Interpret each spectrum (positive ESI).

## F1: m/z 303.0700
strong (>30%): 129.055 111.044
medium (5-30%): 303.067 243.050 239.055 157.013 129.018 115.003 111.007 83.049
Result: Ion formula C12H15O9+; adduct and structure open. (p = 0.94). Retention 1.8 min.
Peak formulas, by exact mass: m/z 243.050 C10H11O7+ (loss of C2H4O2); m/z 239.055 C11H11O6+ (loss of CH2O2 + H2O); m/z 157.013 C6H5O5+; m/z 129.055 C6H9O3+; m/z 129.018 C5H5O4+; m/z 115.003 C4H3O4+; m/z 111.044 C6H7O2+; m/z 111.007 C5H3O3+; m/z 83.049 C5H7O+

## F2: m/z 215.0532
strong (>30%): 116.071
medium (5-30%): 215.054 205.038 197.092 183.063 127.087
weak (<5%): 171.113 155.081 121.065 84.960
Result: Unassigned. Retention 2.0 min.

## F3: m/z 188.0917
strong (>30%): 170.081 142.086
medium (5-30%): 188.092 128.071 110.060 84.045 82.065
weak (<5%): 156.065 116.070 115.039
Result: Likely formula C8H13NO4 ([M+H]+, ion C8H14NO4+). (p = 0.75). Retention 2.4 min.
Peak formulas, by exact mass: m/z 188.092 precursor; m/z 170.081 C8H12NO3+ (loss of H2O); m/z 142.086 C7H12NO2+ (loss of CH2O2); m/z 128.071 C6H10NO2+ (loss of C2H4O2); m/z 110.060 C6H8NO+ (loss of C2H6O3); m/z 84.045 C4H6NO+; m/z 82.065 C5H8N+

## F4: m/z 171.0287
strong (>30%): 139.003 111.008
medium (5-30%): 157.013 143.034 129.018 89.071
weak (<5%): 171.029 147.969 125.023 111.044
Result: Ion formula C7H7O5+; adduct and structure open. (p = 1.00). Retention 1.9 min.
Peak formulas, by exact mass: m/z 171.029 precursor; m/z 157.013 C6H5O5+ (loss of CH2); m/z 143.034 C6H7O4+ (loss of CO); m/z 129.018 C5H5O4+ (loss of C2H2O); m/z 125.023 C6H5O3+ (loss of CH2O2); m/z 111.008 C5H3O3+ (loss of C2H4O2)

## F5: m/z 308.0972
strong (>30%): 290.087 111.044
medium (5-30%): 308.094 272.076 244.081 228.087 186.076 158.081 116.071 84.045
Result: Ion formula C11H18NO9+; adduct and structure open. (p = 0.99). Retention 1.6 min.
Peak formulas, by exact mass: m/z 308.094 precursor; m/z 290.087 C11H16NO8+ (loss of H2O); m/z 272.076 C11H14NO7+ (loss of 2 H2O); m/z 244.081 C10H14NO6+ (loss of CH2O2 + H2O); m/z 228.087 C10H14NO5+ (loss of CH4O4); m/z 186.076 C8H12NO4+; m/z 158.081 C7H12NO3+; m/z 116.071 C5H10NO2+; m/z 111.044 C6H7O2+; m/z 84.045 C4H6NO+

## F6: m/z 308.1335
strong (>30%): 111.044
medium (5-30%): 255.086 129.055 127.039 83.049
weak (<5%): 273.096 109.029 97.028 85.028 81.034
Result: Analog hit: 2-Hydroxy-4-(2-hydroxyethyl)phenyl-beta-D-glucopyranoside | OCCc1ccc(OC2OC(CO)C(O)C(O)C2O)c(O)c1 | [M+NH4]+ | delta -26.0157 | -C2H2. So [M+NH4]+ of C12H18O8. Treat the relationship as a lead only. Retention 2.0 min.
Peak formulas, by exact mass: m/z 255.086 C12H15O6+ (loss of 2 H2O + NH3); m/z 129.055 C6H9O3+; m/z 127.039 C6H7O3+; m/z 111.044 C6H7O2+; m/z 85.028 C4H5O2+

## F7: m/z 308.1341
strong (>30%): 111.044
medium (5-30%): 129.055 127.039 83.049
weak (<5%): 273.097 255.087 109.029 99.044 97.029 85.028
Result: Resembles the [M+NH4]+ spectrum of 2-Hydroxy-4-(2-hydroxyethyl)phenyl-beta-D-glucopyranoside (OCCc1ccc(OC2OC(CO)C(O)C(O)C2O)c(O)c1, m/z 334.1496); the precursor differs by -C2H2. Formula C12H18O8, [M+NH4]+. Treat the relationship as a lead only. Retention 2.5 min.
Peak formulas, by exact mass: m/z 255.087 C12H15O6+ (loss of 2 H2O + NH3); m/z 129.055 C6H9O3+; m/z 127.039 C6H7O3+; m/z 111.044 C6H7O2+; m/z 85.028 C4H5O2+

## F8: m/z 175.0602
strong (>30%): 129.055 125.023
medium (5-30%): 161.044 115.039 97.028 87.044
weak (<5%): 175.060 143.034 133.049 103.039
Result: Ion formula C7H11O5+; adduct and structure open. (p = 1.00). Retention 1.9 min.
Peak formulas, by exact mass: m/z 175.060 precursor; m/z 161.044 C6H9O5+ (loss of CH2); m/z 129.055 C6H9O3+ (loss of CH2O2); m/z 125.023 C6H5O3+ (loss of CH6O2); m/z 115.039 C5H7O3+ (loss of C2H4O2); m/z 97.028 C5H5O2+ (loss of C2H6O3); m/z 87.044 C4H7O2+ (loss of C3H4O3)

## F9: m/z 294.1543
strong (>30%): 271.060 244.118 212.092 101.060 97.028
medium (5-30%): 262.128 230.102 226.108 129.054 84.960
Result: Likely formula C12H23NO7 ([M+H]+, ion C12H24NO7+). (p = 0.88). Retention 2.4 min.
Chance of each structure for C12H23NO7 [M+H]+: COC1OC(C)C(NC(=O)C(O)CCO)C(O)C1OC 31%; something else 69%
Peak formulas, by exact mass: m/z 262.128 C11H20NO6+ (loss of CH4O); m/z 244.118 C11H18NO5+ (loss of CH6O2); m/z 230.102 C10H16NO5+ (loss of C2H8O2); m/z 226.108 C11H16NO4+ (loss of CH8O3); m/z 212.092 C10H14NO4+ (loss of C2H10O3); m/z 129.054 C6H9O3+; m/z 101.060 C5H9O2+; m/z 97.028 C5H5O2+

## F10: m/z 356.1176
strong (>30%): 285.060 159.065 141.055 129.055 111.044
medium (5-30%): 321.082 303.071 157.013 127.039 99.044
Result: Likely formula C12H18O11 ([M+NH4]+, ion C12H22NO11+). (p = 0.99). Retention 1.8 min.
Peak formulas, by exact mass: m/z 321.082 C12H17O10+ (loss of H2O + NH3); m/z 303.071 C12H15O9+ (loss of 2 H2O + NH3); m/z 285.060 C12H13O8+ (loss of H9NO3); m/z 159.065 C7H11O4+; m/z 157.013 C6H5O5+; m/z 141.055 C7H9O3+; m/z 129.055 C6H9O3+; m/z 127.039 C6H7O3+; m/z 111.044 C6H7O2+; m/z 99.044 C5H7O2+

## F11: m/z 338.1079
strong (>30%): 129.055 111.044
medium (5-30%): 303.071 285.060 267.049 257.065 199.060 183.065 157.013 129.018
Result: Ion formula C12H20NO10+; adduct and structure open. (p = 1.00). Retention 1.7 min.
Peak formulas, by exact mass: m/z 303.071 C12H15O9+ (loss of H2O + NH3); m/z 285.060 C12H13O8+ (loss of 2 H2O + NH3); m/z 267.049 C12H11O7+ (loss of H9NO3); m/z 257.065 C11H13O7+ (loss of CH7NO3); m/z 199.060 C9H11O5+; m/z 183.065 C9H11O4+; m/z 157.013 C6H5O5+; m/z 129.055 C6H9O3+; m/z 129.018 C5H5O4+; m/z 111.044 C6H7O2+

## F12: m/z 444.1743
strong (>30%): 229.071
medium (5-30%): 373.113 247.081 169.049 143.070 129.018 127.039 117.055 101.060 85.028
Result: Likely formula C16H26O13 ([M+NH4]+, ion C16H30NO13+). (p = 0.99). Retention 1.7 min.
Peak formulas, by exact mass: m/z 373.113 C16H21O10+ (loss of H9NO3); m/z 247.081 C10H15O7+; m/z 229.071 C10H13O6+; m/z 169.049 C8H9O4+; m/z 143.070 C7H11O3+; m/z 129.018 C5H5O4+; m/z 127.039 C6H7O3+; m/z 117.055 C5H9O3+; m/z 101.060 C5H9O2+; m/z 85.028 C4H5O2+

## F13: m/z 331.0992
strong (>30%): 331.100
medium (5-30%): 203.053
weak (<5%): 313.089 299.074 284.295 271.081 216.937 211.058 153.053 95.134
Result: Likely formula C12H20O9 ([M+Na]+, ion C12H20NaO9+). (p = 0.95). Retention 2.5 min.
Peak formulas, by exact mass: m/z 331.100 precursor; m/z 313.089 C12H18NaO8+ (loss of H2O); m/z 299.074 C11H16NaO8+ (loss of CH4O); m/z 271.081 C12H15O7+ (loss of H5NaO2); m/z 211.058 C8H12NaO5+; m/z 203.053 C6H12NaO6+; m/z 153.053 C6H10NaO3+

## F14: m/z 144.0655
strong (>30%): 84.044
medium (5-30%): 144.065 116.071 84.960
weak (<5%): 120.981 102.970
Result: Ion formula C6H10NO3+; adduct and structure open. (p = 1.00). Retention 2.0 min.
Chance of each structure: Methyl L-pyroglutamate, COC(=O)C1CCC(O)=N1 as [M+H]+ 19%; Glutamic acid gamma methyl ester, COC(=O)CCC(N)C(=O)O as [M+H-H2O]+ 5%; methyl glutamate, COC(=O)C(N)CCC(=O)O as [M+H-H2O]+ 4%; something else 72%
Peak formulas, by exact mass: m/z 144.065 precursor; m/z 116.071 C5H10NO2+ (loss of CO); m/z 84.044 C4H6NO+ (loss of C2H4O2)

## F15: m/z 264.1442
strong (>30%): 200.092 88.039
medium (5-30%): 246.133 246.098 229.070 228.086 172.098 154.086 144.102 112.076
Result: Likely formula C11H21NO6 ([M+H]+, ion C11H22NO6+). (p = 0.73). Retention 2.6 min.
Peak formulas, by exact mass: m/z 246.133 C11H20NO5+ (loss of H2O); m/z 200.092 C9H14NO4+ (loss of C2H8O2); m/z 172.098 C8H14NO3+ (loss of C3H8O3); m/z 154.086 C8H12NO2+; m/z 144.102 C7H14NO2+; m/z 112.076 C6H10NO+; m/z 88.039 C3H6NO2+

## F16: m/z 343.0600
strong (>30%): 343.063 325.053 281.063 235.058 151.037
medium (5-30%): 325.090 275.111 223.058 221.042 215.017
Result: No confident match or formula. Retention 1.6 min.

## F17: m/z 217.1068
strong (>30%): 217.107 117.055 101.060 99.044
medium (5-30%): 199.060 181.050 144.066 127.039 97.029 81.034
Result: Ion formula C10H17O5+; adduct and structure open. (p = 0.98). Retention 2.3 min.
Peak formulas, by exact mass: m/z 217.107 precursor; m/z 127.039 C6H7O3+ (loss of C4H10O2); m/z 117.055 C5H9O3+; m/z 101.060 C5H9O2+; m/z 99.044 C5H7O2+; m/z 97.029 C5H5O2+; m/z 81.034 C5H5O+

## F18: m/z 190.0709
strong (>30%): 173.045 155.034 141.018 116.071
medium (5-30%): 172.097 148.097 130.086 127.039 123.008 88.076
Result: Ion formula C7H12NO5+; adduct and structure open. (p = 1.00). Retention 2.3 min.
Peak formulas, by exact mass: m/z 173.045 C7H9O5+ (loss of NH3); m/z 155.034 C7H7O4+ (loss of H2O + NH3); m/z 141.018 C6H5O4+ (loss of CH7NO); m/z 127.039 C6H7O3+ (loss of CH5NO2)

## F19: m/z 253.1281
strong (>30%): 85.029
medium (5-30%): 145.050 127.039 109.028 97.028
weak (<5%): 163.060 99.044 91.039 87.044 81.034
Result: Likely formula C10H20O7 ([M+H]+, ion C10H21O7+). (p = 0.95). Retention 1.6 min.
Peak formulas, by exact mass: m/z 127.039 C6H7O3+; m/z 109.028 C6H5O2+; m/z 99.044 C5H7O2+; m/z 97.028 C5H5O2+; m/z 91.039 C3H7O3+; m/z 85.029 C4H5O2+

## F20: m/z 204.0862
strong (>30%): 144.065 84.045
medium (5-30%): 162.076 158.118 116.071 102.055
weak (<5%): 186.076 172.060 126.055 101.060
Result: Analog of N-acetyl-dl-glutamic acid (CC(=O)NC(CCC(=O)O)C(=O)O); mass difference +14.0157, +CH2. So [M+H]+ of C8H13NO5. Probably one more CH2 (methylated form or homolog); the site is not known. The scaffold is a hypothesis. Retention 2.0 min.
Peak formulas, by exact mass: m/z 186.076 C8H12NO4+ (loss of H2O); m/z 172.060 C7H10NO4+ (loss of CH4O); m/z 162.076 C6H12NO4+ (loss of C2H2O); m/z 144.065 C6H10NO3+ (loss of C2H4O2); m/z 126.055 C6H8NO2+ (loss of C2H6O3); m/z 116.071 C5H10NO2+ (loss of C3H4O3); m/z 102.055 C4H8NO2+; m/z 101.060 C5H9O2+; m/z 84.045 C4H6NO+

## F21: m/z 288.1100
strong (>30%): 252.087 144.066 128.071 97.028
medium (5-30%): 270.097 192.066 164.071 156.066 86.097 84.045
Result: Ion formula C12H18NO7+; adduct and structure open. (p = 1.00). Retention 2.3 min.
Peak formulas, by exact mass: m/z 270.097 C12H16NO6+ (loss of H2O); m/z 252.087 C12H14NO5+ (loss of 2 H2O); m/z 192.066 C10H10NO3+ (loss of C2H8O4); m/z 164.071 C9H10NO2+; m/z 156.066 C7H10NO3+; m/z 144.066 C6H10NO3+; m/z 128.071 C6H10NO2+; m/z 97.028 C5H5O2+; m/z 86.097 C5H12N+; m/z 84.045 C4H6NO+

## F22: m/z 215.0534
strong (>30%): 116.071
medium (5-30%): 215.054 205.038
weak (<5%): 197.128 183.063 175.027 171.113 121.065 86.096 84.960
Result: No annotation. Retention 1.9 min.

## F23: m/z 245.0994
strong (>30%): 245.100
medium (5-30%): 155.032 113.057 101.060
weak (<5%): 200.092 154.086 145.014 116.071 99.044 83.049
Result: Likely formula C9H18O6 ([M+Na]+, ion C9H18NaO6+). (p = 0.98). Retention 2.4 min.
Peak formulas, by exact mass: m/z 245.100 precursor; m/z 155.032 C5H8NaO4+ (loss of C4H10O2); m/z 113.057 C4H10NaO2+; m/z 101.060 C5H9O2+; m/z 99.044 C5H7O2+; m/z 83.049 C5H7O+

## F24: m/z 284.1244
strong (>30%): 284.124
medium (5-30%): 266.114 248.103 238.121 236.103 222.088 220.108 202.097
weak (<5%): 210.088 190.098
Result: Likely formula C12H17N3O5 ([M+H]+, ion C12H18N3O5+). (p = 0.73). Retention 2.1 min.
Peak formulas, by exact mass: m/z 284.124 precursor; m/z 266.114 C12H16N3O4+ (loss of H2O); m/z 248.103 C12H14N3O3+ (loss of 2 H2O); m/z 236.103 C11H14N3O3+ (loss of CH4O2); m/z 222.088 C10H12N3O3+ (loss of C2H6O2); m/z 220.108 C11H14N3O2+ (loss of CH2O2 + H2O); m/z 210.088 C9H12N3O3+ (loss of C3H6O2); m/z 202.097 C11H12N3O+ (loss of CH6O4); m/z 190.098 C10H12N3O+ (loss of C2H6O4)

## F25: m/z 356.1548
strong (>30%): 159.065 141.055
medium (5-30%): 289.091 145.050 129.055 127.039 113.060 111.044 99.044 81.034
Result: Likely formula C13H22O10 ([M+NH4]+, ion C13H26NO10+). (p = 1.00). Retention 2.3 min.
Peak formulas, by exact mass: m/z 289.091 C12H17O8+ (loss of CH9NO2); m/z 159.065 C7H11O4+; m/z 145.050 C6H9O4+; m/z 141.055 C7H9O3+; m/z 129.055 C6H9O3+; m/z 127.039 C6H7O3+; m/z 113.060 C6H9O2+; m/z 111.044 C6H7O2+; m/z 99.044 C5H7O2+; m/z 81.034 C5H5O+

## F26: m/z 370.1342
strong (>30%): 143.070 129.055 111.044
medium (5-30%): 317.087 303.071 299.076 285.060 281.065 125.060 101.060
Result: Likely formula C13H20O11 ([M+NH4]+, ion C13H24NO11+). (p = 0.99). Retention 2.0 min.
Peak formulas, by exact mass: m/z 317.087 C13H17O9+ (loss of 2 H2O + NH3); m/z 303.071 C12H15O9+ (loss of CH9NO2); m/z 299.076 C13H15O8+ (loss of H9NO3); m/z 285.060 C12H13O8+ (loss of CH11NO3); m/z 281.065 C13H13O7+ (loss of H11NO4); m/z 143.070 C7H11O3+; m/z 129.055 C6H9O3+; m/z 125.060 C7H9O2+; m/z 111.044 C6H7O2+; m/z 101.060 C5H9O2+

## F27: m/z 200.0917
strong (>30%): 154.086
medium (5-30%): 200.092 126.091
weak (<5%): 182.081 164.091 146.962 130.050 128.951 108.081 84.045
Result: Ion formula C9H14NO4+; adduct and structure open. (p = 1.00). Retention 2.2 min.
Peak formulas, by exact mass: m/z 200.092 precursor; m/z 154.086 C8H12NO2+ (loss of CH2O2); m/z 126.091 C7H12NO+ (loss of C2H2O3); m/z 84.045 C4H6NO+

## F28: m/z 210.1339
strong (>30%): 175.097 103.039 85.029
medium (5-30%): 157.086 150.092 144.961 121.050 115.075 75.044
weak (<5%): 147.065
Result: Ion formula C8H20NO5+; adduct and structure open. (p = 0.99). Retention 2.6 min.
Peak formulas, by exact mass: m/z 175.097 C8H15O4+ (loss of H2O + NH3); m/z 157.086 C8H13O3+ (loss of 2 H2O + NH3); m/z 121.050 C4H9O4+ (loss of C4H11NO); m/z 115.075 C6H11O2+ (loss of C2H9NO3); m/z 103.039 C4H7O3+; m/z 85.029 C4H5O2+; m/z 75.044 C3H7O2+

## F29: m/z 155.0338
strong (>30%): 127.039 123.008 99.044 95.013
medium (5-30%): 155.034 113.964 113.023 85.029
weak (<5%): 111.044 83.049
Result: Ion formula C7H7O4+; adduct and structure open. (p = 1.00). Retention 2.3 min.
Peak formulas, by exact mass: m/z 155.034 precursor; m/z 127.039 C6H7O3+ (loss of CO); m/z 113.023 C5H5O3+ (loss of C2H2O); m/z 99.044 C5H7O2+ (loss of C2O2); m/z 95.013 C5H3O2+ (loss of C2H4O2); m/z 85.029 C4H5O2+ (loss of C3H2O2); m/z 83.049 C5H7O+ (loss of C2O3)

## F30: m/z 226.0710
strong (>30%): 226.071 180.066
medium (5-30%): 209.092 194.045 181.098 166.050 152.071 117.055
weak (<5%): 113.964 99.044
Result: Ion formula C10H12NO5+; adduct and structure open. (p = 1.00). Retention 1.9 min.
Peak formulas, by exact mass: m/z 226.071 precursor; m/z 194.045 C9H8NO4+ (loss of CH4O); m/z 180.066 C9H10NO3+ (loss of CH2O2); m/z 166.050 C8H8NO3+ (loss of C2H4O2); m/z 152.071 C8H10NO2+ (loss of C2H2O3); m/z 117.055 C5H9O3+; m/z 99.044 C5H7O2+

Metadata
Organism or sample type: Serratia plymuthica
MS platform: Q-Exactive
Preparation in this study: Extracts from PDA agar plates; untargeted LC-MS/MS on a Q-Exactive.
Medium: PDA agar
Treatment: monoculture
Dataset: Fusarium - Serratia Interaction
Tags: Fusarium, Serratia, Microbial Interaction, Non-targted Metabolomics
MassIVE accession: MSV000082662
